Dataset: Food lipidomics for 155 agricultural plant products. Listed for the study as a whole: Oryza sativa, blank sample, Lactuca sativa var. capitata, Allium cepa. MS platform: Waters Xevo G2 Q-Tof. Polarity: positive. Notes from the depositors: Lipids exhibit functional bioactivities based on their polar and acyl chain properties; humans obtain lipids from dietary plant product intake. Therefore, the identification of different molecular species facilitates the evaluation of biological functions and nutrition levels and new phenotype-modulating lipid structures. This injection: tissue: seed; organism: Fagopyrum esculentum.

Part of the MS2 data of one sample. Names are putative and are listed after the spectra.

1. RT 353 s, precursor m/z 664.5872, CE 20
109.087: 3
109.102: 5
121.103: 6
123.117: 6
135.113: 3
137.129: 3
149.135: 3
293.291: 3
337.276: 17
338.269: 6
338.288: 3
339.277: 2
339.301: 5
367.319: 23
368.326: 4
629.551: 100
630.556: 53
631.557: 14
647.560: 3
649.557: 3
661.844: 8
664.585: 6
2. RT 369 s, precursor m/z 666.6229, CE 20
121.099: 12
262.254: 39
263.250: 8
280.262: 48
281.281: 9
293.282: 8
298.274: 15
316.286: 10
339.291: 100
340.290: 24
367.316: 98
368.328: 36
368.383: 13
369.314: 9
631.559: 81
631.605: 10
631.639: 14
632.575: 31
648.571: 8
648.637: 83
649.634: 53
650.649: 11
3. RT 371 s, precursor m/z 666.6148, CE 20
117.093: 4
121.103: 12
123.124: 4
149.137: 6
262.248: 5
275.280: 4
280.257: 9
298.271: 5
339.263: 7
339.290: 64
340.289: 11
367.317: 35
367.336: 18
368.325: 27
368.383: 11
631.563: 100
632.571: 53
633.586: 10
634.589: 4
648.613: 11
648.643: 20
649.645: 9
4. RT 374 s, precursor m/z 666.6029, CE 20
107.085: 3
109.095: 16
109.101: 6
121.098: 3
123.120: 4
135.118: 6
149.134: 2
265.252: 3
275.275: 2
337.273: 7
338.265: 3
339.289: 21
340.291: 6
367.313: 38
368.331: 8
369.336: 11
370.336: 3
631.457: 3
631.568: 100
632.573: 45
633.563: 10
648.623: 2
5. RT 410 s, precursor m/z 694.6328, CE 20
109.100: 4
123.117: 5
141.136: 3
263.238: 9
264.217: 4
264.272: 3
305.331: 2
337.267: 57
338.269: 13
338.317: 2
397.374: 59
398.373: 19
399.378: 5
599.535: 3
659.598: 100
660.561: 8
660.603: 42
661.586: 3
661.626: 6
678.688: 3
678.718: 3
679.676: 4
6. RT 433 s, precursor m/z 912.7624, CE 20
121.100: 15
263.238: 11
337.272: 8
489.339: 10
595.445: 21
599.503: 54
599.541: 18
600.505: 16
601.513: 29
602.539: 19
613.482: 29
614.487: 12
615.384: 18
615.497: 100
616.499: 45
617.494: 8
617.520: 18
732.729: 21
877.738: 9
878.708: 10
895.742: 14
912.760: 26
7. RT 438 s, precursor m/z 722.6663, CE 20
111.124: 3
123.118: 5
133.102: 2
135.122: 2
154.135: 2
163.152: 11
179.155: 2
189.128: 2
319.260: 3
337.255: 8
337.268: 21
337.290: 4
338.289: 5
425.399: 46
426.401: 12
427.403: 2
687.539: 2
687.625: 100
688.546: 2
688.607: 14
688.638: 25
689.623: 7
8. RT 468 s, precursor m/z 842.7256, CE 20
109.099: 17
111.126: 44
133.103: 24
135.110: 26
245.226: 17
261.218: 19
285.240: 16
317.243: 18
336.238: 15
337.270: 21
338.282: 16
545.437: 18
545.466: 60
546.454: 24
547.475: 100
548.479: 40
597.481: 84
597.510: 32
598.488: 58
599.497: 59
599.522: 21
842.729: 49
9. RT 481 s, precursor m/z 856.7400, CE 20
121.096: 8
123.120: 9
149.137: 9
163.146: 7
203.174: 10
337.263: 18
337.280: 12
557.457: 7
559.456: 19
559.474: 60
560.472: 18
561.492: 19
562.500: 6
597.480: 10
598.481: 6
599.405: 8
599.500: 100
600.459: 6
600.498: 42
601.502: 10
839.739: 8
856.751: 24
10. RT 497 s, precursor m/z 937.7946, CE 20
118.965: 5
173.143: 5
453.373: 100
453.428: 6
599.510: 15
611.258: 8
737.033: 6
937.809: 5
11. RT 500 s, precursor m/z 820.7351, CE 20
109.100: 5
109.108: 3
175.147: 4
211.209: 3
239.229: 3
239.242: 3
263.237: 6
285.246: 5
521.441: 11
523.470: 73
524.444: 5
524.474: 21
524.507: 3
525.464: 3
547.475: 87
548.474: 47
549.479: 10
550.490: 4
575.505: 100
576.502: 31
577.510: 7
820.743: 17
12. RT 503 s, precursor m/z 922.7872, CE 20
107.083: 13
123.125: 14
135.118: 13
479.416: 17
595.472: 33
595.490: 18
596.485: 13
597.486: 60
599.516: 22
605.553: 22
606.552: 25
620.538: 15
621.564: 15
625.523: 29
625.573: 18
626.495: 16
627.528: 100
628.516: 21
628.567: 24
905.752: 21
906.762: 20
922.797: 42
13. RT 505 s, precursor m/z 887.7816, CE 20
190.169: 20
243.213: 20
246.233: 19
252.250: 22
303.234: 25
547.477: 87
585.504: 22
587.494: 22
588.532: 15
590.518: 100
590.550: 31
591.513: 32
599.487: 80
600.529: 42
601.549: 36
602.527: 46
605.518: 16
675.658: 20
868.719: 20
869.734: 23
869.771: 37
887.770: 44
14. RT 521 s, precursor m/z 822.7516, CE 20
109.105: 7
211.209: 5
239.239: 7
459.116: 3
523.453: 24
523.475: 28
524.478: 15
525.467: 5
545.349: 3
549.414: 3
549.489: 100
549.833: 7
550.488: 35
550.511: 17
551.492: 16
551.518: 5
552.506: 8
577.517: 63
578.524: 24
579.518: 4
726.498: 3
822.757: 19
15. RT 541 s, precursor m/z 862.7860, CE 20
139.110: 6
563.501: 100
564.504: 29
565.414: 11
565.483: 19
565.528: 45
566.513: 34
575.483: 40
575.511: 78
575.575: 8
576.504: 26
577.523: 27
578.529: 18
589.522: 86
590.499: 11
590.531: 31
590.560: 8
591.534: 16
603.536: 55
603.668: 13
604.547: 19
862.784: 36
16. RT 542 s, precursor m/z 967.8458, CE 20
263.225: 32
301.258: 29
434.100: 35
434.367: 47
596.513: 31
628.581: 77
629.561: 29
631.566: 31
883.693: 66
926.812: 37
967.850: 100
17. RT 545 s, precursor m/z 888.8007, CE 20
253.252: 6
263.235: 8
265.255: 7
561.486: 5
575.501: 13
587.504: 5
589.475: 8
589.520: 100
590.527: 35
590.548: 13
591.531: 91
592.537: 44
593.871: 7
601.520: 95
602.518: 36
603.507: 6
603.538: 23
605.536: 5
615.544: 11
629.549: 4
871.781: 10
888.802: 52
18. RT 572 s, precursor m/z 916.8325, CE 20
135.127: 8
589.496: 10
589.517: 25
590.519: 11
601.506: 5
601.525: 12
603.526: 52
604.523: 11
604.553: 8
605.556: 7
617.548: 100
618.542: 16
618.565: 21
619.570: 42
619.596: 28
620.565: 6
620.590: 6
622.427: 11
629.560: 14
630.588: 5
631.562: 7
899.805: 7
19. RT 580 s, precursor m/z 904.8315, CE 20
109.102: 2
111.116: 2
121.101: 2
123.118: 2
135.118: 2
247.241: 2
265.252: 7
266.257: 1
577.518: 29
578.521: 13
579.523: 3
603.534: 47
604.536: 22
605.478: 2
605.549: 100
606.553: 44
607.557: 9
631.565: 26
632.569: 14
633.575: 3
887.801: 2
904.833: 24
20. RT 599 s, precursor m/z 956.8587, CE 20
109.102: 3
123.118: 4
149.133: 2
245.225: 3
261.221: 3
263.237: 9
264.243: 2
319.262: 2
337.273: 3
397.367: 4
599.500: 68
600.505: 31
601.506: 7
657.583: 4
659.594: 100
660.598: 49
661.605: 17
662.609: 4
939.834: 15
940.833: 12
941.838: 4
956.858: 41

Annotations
1 (664.5872): Lipid: DG 18:2_20:1 (C41H74O5, [M+NH4]+). Double-bond positions are not determined.
Peak assignments: 109.102 C8H13+ | 121.103 C9H13+ | 123.117 C9H15+ | 337.276 C21H37O3+ | 338.269 C20H36NO3+ | 367.319 C23H43O3+ | 629.551 C41H73O4+ (H2O + NH3 lost) | 664.585 C41H78NO5+ (precursor)
2 (666.6229): No confident match or formula.
3 (666.6148): Unassigned.
4 (666.6029): C41H80NO5+; most likely C41H76O5 as [M+NH4]+. No structure assigned. Likely class: Glycerolipids.
Peak assignments: 109.101 C8H13+ | 135.118 C10H15+ | 337.273 C21H37O3+ | 339.289 C21H39O3+ | 369.336 C23H45O3+ | 631.568 C41H75O4+ (H2O + NH3 lost)
5 (694.6328): C43H84NO5+; most likely C43H80O5 as [M+NH4]+. No structure assigned. Likely class: Glycerolipids.
Peak assignments: 123.117 C9H15+ | 263.238 C18H31O+ | 264.217 C13H30NO4+ | 659.598 C43H79O4+ (H2O + NH3 lost)
6 (912.7624): Composition C55H103NNaO7+; not identified further. This ion alone may not settle the call.
Peak assignments: 263.238 C18H31O+ | 601.513 C37H70NaO4+ | 602.539 C35H72NO6+ | 613.482 C37H66NaO5+ | 617.520 C39H69O5+ | 895.742 C55H100NaO7+ (NH3 lost) | 912.760 C55H103NNaO7+ (precursor)
7 (722.6663): C45H88NO5+; most likely C45H84O5 as [M+NH4]+. No structure assigned. Likely class: Glycerolipids.
Peak assignments: 123.118 C9H15+ | 337.255 C24H33O+ | 337.290 C25H37+ | 425.399 C27H53O3+ | 687.625 C45H83O4+ (H2O + NH3 lost)
8 (842.7256): Composition C53H96NO6+; not identified further. Likely class: Glycerolipids.
Peak assignments: 245.226 C18H29+ | 285.240 C17H33O3+ | 336.238 C16H34NO6+ | 546.454 C34H60NO4+ | 547.475 C35H63O4+ | 597.510 C36H69O6+ | 598.488 C38H64NO4+ | 599.497 C39H67O4+ | 599.522 C36H71O6+ | 842.729 C53H96NO6+ (precursor)
9 (856.7400): Composition C54H98NO6+; not identified further. Likely class: Glycerolipids.
Peak assignments: 557.457 C36H61O4+ | 559.474 C36H63O4+ | 560.472 C35H62NO4+ | 561.492 C36H65O4+ | 562.500 C32H68NO6+ | 598.481 C38H64NO4+ | 599.500 C39H67O4+ | 600.459 C37H62NO5+ | 600.498 C38H66NO4+
10 (937.7946): Composition C59H105N2O6+; not identified further. This ion alone may not settle the call.
Peak assignments: 453.428 C29H57O3+ | 599.510 C38H67N2O3+
11 (820.7351): Composition C51H98NO6+; not identified further. Likely class: Glycerolipids.
Peak assignments: 109.100 C8H13+ | 263.237 C18H31O+ | 523.470 C33H63O4+ | 547.475 C35H63O4+ | 575.505 C37H67O4+ | 576.502 C36H66NO4+ | 820.743 C51H98NO6+ (precursor)
12 (922.7872): Composition C59H104NO6+; not identified further. Likely class: Glycerolipids.
Peak assignments: 135.118 C10H15+ | 595.472 C39H63O4+ | 595.490 C36H67O6+ | 596.485 C35H66NO6+ | 597.486 C39H65O4+ | 605.553 C39H73O4+ | 620.538 C42H70NO2+ | 621.564 C43H73O2+ | 625.523 C41H69O4+ | 625.573 C39H77O5+ | 628.567 C41H74NO3+ | 905.752 C59H101O6+ (NH3 lost) | 906.762 C58H100NO6+ (CH4 lost) | 922.797 C59H104NO6+ (precursor)
13 (887.7816): Composition C55H103N2O6+; not identified further. This ion alone may not settle the call.
Peak assignments: 303.234 C20H31O2+ | 547.477 C35H63O4+ | 587.494 C33H67N2O6+ | 588.532 C38H70NO3+ | 590.518 C37H68NO4+ | 590.550 C38H72NO3+ | 591.513 C36H67N2O4+ | 601.549 C35H73N2O5+ | 605.518 C38H69O5+ | 675.658 C45H87O3+ | 869.771 C55H101N2O5+ (H2O lost)
14 (822.7516): Composition C51H100NO6+; not identified further. Likely class: Glycerolipids.
Peak assignments: 239.239 C16H31O+ | 523.475 C33H63O4+ | 549.489 C35H65O4+ | 550.488 C34H64NO4+ | 577.517 C37H69O4+ | 822.757 C51H100NO6+ (precursor)
15 (862.7860): Composition C54H104NO6+; not identified further. Likely class: Glycerolipids.
Peak assignments: 139.110 C9H15O+ | 563.501 C36H67O4+ | 565.483 C35H65O5+ | 566.513 C35H68NO4+ | 575.575 C39H75O2+ | 576.504 C36H66NO4+ | 577.523 C37H69O4+ | 589.522 C38H69O4+ | 590.531 C34H72NO6+ | 591.534 C38H71O4+ | 603.536 C39H71O4+ | 604.547 C35H74NO6+ | 862.784 C54H104NO6+ (precursor)
16 (967.8458): Composition C61H111N2O6+; not identified further. This ion alone may not settle the call.
Peak assignments: 629.561 C40H73N2O3+ | 926.812 C59H108NO6+ (C2H3N lost) | 967.850 C61H111N2O6+ (precursor)
17 (888.8007): Composition C56H106NO6+; not identified further. Likely class: Glycerolipids.
Peak assignments: 253.252 C17H33O+ | 263.235 C18H31O+ | 265.255 C18H33O+ | 561.486 C36H65O4+ | 575.501 C37H67O4+ | 587.504 C38H67O4+ | 589.520 C38H69O4+ | 590.548 C38H72NO3+ | 591.531 C38H71O4+ | 601.520 C39H69O4+ | 602.518 C38H68NO4+ | 603.538 C39H71O4+ | 629.549 C41H73O4+ | 871.781 C56H103O6+ (NH3 lost) | 888.802 C56H106NO6+ (precursor)
18 (916.8325): Composition C58H110NO6+; not identified further. Likely class: Glycerolipids.
Peak assignments: 589.517 C38H69O4+ | 604.553 C35H74NO6+ | 605.556 C39H73O4+ | 617.548 C40H73O4+ | 618.542 C39H72NO4+ | 618.565 C36H76NO6+ | 619.570 C40H75O4+ | 619.596 C41H79O3+ | 620.565 C39H74NO4+ | 630.588 C41H76NO3+ | 631.562 C41H75O4+ | 899.805 C58H107O6+ (NH3 lost)
19 (904.8315): Composition C57H110NO6+; not identified further. Likely class: Glycerolipids.
Peak assignments: 265.252 C18H33O+ | 577.518 C37H69O4+ | 603.534 C39H71O4+ | 605.549 C39H73O4+ | 631.565 C41H75O4+ | 904.833 C57H110NO6+ (precursor)
20 (956.8587): Composition C61H114NO6+; not identified further. Likely class: Glycerolipids.
Peak assignments: 263.237 C18H31O+ | 599.500 C39H67O4+ | 657.583 C43H77O4+ | 659.594 C43H79O4+ | 939.834 C61H111O6+ (NH3 lost) | 940.833 C60H110NO6+ (CH4 lost) | 956.858 C61H114NO6+ (precursor)
